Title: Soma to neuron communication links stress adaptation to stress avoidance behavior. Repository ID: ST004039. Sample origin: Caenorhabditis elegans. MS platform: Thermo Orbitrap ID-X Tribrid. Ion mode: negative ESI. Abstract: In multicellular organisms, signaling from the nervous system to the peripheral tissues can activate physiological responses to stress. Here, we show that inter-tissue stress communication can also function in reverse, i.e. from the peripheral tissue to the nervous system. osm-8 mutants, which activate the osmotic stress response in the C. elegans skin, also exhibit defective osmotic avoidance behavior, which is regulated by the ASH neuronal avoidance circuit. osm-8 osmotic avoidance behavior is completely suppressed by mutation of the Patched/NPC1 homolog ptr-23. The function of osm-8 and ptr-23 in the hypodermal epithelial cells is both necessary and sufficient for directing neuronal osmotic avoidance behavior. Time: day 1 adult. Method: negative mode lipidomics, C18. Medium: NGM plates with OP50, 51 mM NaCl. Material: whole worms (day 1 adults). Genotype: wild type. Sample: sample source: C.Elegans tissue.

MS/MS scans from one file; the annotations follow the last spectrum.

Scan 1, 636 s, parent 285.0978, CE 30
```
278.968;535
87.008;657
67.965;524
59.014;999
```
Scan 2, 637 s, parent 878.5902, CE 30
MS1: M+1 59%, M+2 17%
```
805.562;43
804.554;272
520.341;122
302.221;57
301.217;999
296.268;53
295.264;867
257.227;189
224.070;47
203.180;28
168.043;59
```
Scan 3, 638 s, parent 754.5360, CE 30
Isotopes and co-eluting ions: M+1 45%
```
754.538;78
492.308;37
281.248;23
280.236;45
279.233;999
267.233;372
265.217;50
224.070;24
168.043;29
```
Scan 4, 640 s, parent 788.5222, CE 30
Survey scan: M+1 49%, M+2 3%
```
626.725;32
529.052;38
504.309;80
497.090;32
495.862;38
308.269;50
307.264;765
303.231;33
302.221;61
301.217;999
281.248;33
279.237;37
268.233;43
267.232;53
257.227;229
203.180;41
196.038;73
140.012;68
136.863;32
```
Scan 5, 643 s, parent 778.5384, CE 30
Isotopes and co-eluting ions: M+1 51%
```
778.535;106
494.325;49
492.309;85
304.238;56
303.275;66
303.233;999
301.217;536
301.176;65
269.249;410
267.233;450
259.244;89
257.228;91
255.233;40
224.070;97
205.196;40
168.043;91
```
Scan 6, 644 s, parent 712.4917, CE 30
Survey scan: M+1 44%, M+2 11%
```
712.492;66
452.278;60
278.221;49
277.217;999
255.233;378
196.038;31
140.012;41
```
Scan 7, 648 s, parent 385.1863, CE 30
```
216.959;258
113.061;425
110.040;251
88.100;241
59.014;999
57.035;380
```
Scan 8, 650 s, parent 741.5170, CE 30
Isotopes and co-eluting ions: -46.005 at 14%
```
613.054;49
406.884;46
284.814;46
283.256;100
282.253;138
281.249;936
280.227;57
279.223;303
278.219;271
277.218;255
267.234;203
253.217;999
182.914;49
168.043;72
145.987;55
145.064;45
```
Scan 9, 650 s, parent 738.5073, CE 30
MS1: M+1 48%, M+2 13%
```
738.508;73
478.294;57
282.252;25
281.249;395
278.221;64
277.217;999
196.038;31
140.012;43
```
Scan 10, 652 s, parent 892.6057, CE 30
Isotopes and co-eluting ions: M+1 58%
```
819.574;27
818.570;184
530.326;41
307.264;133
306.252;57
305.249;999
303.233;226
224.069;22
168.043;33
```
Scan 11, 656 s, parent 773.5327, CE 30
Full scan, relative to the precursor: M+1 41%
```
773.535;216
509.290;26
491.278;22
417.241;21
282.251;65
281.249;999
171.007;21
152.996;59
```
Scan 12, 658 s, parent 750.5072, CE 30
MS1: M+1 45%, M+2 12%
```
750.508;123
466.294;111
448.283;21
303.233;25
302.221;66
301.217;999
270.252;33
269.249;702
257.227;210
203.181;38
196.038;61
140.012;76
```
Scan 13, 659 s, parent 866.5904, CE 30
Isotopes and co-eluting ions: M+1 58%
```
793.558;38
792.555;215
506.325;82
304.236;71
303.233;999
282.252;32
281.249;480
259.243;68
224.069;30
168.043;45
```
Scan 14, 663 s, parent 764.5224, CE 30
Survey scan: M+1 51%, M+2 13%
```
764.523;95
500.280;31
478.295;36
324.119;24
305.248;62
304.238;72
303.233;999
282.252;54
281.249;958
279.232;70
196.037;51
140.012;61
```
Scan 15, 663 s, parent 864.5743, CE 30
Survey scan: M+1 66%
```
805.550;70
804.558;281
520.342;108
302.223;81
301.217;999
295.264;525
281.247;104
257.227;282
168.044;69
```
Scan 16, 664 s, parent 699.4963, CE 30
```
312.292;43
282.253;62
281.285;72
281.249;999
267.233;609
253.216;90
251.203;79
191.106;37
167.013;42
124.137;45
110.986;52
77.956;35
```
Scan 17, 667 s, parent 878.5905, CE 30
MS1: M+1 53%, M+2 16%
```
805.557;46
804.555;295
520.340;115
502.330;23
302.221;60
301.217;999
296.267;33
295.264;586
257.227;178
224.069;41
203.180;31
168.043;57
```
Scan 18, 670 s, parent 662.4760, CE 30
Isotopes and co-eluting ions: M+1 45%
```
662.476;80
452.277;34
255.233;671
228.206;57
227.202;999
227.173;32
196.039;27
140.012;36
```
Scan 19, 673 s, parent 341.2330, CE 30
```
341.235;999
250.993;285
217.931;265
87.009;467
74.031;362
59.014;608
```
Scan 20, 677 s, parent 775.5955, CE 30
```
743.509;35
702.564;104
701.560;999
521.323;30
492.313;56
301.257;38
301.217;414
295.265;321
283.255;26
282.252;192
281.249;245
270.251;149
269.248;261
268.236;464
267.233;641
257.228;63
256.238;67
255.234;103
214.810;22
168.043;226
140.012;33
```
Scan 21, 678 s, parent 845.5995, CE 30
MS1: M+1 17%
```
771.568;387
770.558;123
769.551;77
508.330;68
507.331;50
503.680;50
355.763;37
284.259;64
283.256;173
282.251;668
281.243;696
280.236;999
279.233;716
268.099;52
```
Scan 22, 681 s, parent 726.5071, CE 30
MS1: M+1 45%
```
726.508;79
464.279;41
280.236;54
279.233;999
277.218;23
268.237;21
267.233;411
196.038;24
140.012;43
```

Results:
1 (285.0978): Ion formula C13H17O7-; adduct and structure open.
Fragment ions: m/z 59.014 C2H3O2- | m/z 87.008 C3H3O3- loss of C10H14O4
2 (878.5902): PC 19:1_20:5, C47H82NO8P, [M+CH3COO]-; phosphatidylcholine by its class-specific fragments.
Fragment ions: m/z 168.043 C4H11NO4P- | m/z 224.070 C7H15NO5P- | m/z 257.227 C19H29- | m/z 295.264 C19H35O2- | m/z 301.217 C20H29O2- | m/z 520.341 C26H51NO7P- | m/z 804.554 C46H79NO8P- loss of C3H6O2
3 (754.5360): Ion C42H77NO8P-, likely [M-H]- of C42H78NO8P; structure open. Class: Glycerophospholipids.
Fragment ions: m/z 265.217 C17H29O2- | m/z 267.233 C17H31O2- | m/z 279.233 C18H31O2- | m/z 754.538 C42H77NO8P- (precursor)
4 (788.5222): PE 20:2_20:5, C45H76NO8P, [M-H]-; phosphatidylethanolamine by its class-specific fragments. Double-bond positions are not determined.
Fragment ions: m/z 140.012 C2H7NO4P- | m/z 196.038 C5H11NO5P- | m/z 203.180 C15H23- | m/z 257.227 C19H29- | m/z 267.232 C17H31O2- | m/z 301.217 C20H29O2- | m/z 307.264 C20H35O2- | m/z 504.309 C25H47NO7P-
5 (778.5384): Ion formula C44H77NO8P-; adduct and structure open. Class: Glycerophospholipids.
Fragment ions: m/z 168.043 C4H11NO4P- | m/z 205.196 C15H25- | m/z 224.070 C7H15NO5P- | m/z 257.228 C19H29- | m/z 267.233 C17H31O2- | m/z 269.249 C17H33O2- | m/z 301.217 C20H29O2- | m/z 303.233 C20H31O2- | m/z 492.309 C24H47NO7P- | m/z 494.325 C24H49NO7P- | m/z 778.535 C44H77NO8P- (precursor)
6 (712.4917): Lipid: PE 16:0_18:3 (C39H72NO8P, [M-H]-). Double-bond positions are not determined.
Fragment ions: m/z 140.012 C2H7NO4P- | m/z 255.233 C16H31O2- | m/z 277.217 C18H29O2- | m/z 452.278 C21H43NO7P- | m/z 712.492 C39H71NO8P- (precursor)
7 (385.1863): Ion formula C19H29O8-; adduct and structure open.
Fragment ions: m/z 57.035 C3H5O- | m/z 59.014 C2H3O2- | m/z 113.061 C6H9O2-
8 (741.5170): Unassigned.
9 (738.5073): Lipid: PE 18:1_18:3 (C41H74NO8P, [M-H]-). Double-bond positions are not determined.
Fragment ions: m/z 140.012 C2H7NO4P- | m/z 277.217 C18H29O2- | m/z 281.249 C18H33O2- | m/z 478.294 C23H45NO7P- | m/z 738.508 C41H73NO8P- (precursor)
10 (892.6057): Fragments are those of a phosphatidylcholine. Mass fits PC 20:3_20:3, C48H84NO8P, as [M+CH3COO]-.
Fragment ions: m/z 303.233 C20H31O2- | m/z 305.249 C20H33O2- | m/z 307.264 C20H35O2- | m/z 530.326 C27H49NO7P- | m/z 818.570 C47H81NO8P- loss of C3H6O2
11 (773.5327): Level 3: PG 18:1_18:1 | C42H79O10P | [M-H]-.
Fragment ions: m/z 152.996 C3H6O5P- | m/z 281.249 C18H33O2- | m/z 773.535 C42H78O10P- (precursor)
12 (750.5072): Lipid: PE 17:0_20:5 (C42H74NO8P, [M-H]-). Chain lengths come from the fragments; sn-positions and double-bond positions are open.
Fragment ions: m/z 140.012 C2H7NO4P- | m/z 196.038 C5H11NO5P- | m/z 257.227 C19H29- | m/z 269.249 C17H33O2- | m/z 301.217 C20H29O2- | m/z 466.294 C22H45NO7P- | m/z 750.508 C42H73NO8P- (precursor)
13 (866.5904): phosphatidylcholine; PC 18:1_20:4; C46H82NO8P; [M+CH3COO]-.
Fragment ions: m/z 168.043 C4H11NO4P- | m/z 259.243 C19H31- | m/z 281.249 C18H33O2- | m/z 303.233 C20H31O2- | m/z 506.325 C25H49NO7P- | m/z 792.555 C45H79NO8P- loss of C3H6O2
14 (764.5224): Lipid: PE 18:1_20:4 (C43H76NO8P, [M-H]-).
Fragment ions: m/z 140.012 C2H7NO4P- | m/z 196.037 C5H11NO5P- | m/z 279.232 C18H31O2- | m/z 281.249 C18H33O2- | m/z 303.233 C20H31O2- | m/z 305.248 C20H33O2- | m/z 764.523 C43H75NO8P- (precursor)
15 (864.5743): Level 3: PC 19:1_20:5 | C47H82NO8P | [M+HCOO]-.
Fragment ions: m/z 168.044 C11H6NO- | m/z 257.227 C19H29- | m/z 295.264 C19H35O2- | m/z 301.217 C20H29O2- | m/z 520.342 C26H51NO7P-
16 (699.4963): Ion C39H72O8P-, likely [M-H]- of C39H73O8P; structure open. Class: Glycerophospholipids.
Fragment ions: m/z 110.986 CH4O4P- | m/z 267.233 C17H31O2- | m/z 281.249 C18H33O2- | m/z 281.285 C19H37O-
Structure candidates for C39H73O8P [M-H]-, most likely first: CCCCCCCC=CCCCCCCCC(=O)OC(COC(=O)CCCCCCCC=CCCCCCCCC)COP(=O)(O)OC 21% | CCCCCCCC=CCCCCCCCC(=O)OCC(COP(=O)(O)OC)OC(=O)CCCCCCCC=CCCCCCCCC 21% | CCCCCCC=CCC=CCCCCCCCC(=O)OC(COC(=O)CCCCCCCCCCCCCCC)COP(=O)(O)OC 5% | none of these 53%
17 (878.5905): PC 19:1_20:5, C47H82NO8P, [M+CH3COO]-; phosphatidylcholine by its class-specific fragments.
Fragment ions: m/z 168.043 C4H11NO4P- | m/z 224.069 C7H15NO5P- | m/z 257.227 C19H29- | m/z 295.264 C19H35O2- | m/z 301.217 C20H29O2- | m/z 520.340 C26H51NO7P- | m/z 804.555 C46H79NO8P- loss of C3H6O2
18 (662.4760): Head-group and chain ions give phosphatidylethanolamine: PE 14:0_16:0, C35H70NO8P, [M-H]-.
Fragment ions: m/z 227.202 C14H27O2- | m/z 255.233 C16H31O2- | m/z 662.476 C35H69NO8P- (precursor)
19 (341.2330): Ion formula C19H33O5-; adduct and structure open.
Fragment ions: m/z 59.014 C2H3O2- | m/z 87.009 C3H3O3- | m/z 341.235 C19H33O5- (precursor)
20 (775.5955): Lipid SM 35:1;O2 (C40H81N2O6P, [M+CH3COO]-); chains and positions are not fixed.
Fragment ions: m/z 168.043 C4H11NO4P- | m/z 257.228 C19H29- | m/z 267.233 C17H31O2- | m/z 269.248 C17H33O2- | m/z 281.249 C18H33O2- | m/z 295.265 C19H35O2- | m/z 301.217 C20H29O2- | m/z 701.560 C39H78N2O6P- loss of C3H6O2
21 (845.5995): Not annotated.
22 (726.5071): Level 3: PE 17:1_18:2 | C40H74NO8P | [M-H]-. Chain lengths come from the fragments; sn-positions and double-bond positions are open.
Fragment ions: m/z 140.012 C2H7NO4P- | m/z 267.233 C17H31O2- | m/z 279.233 C18H31O2- | m/z 464.279 C22H43NO7P- | m/z 726.508 C40H73NO8P- (precursor)
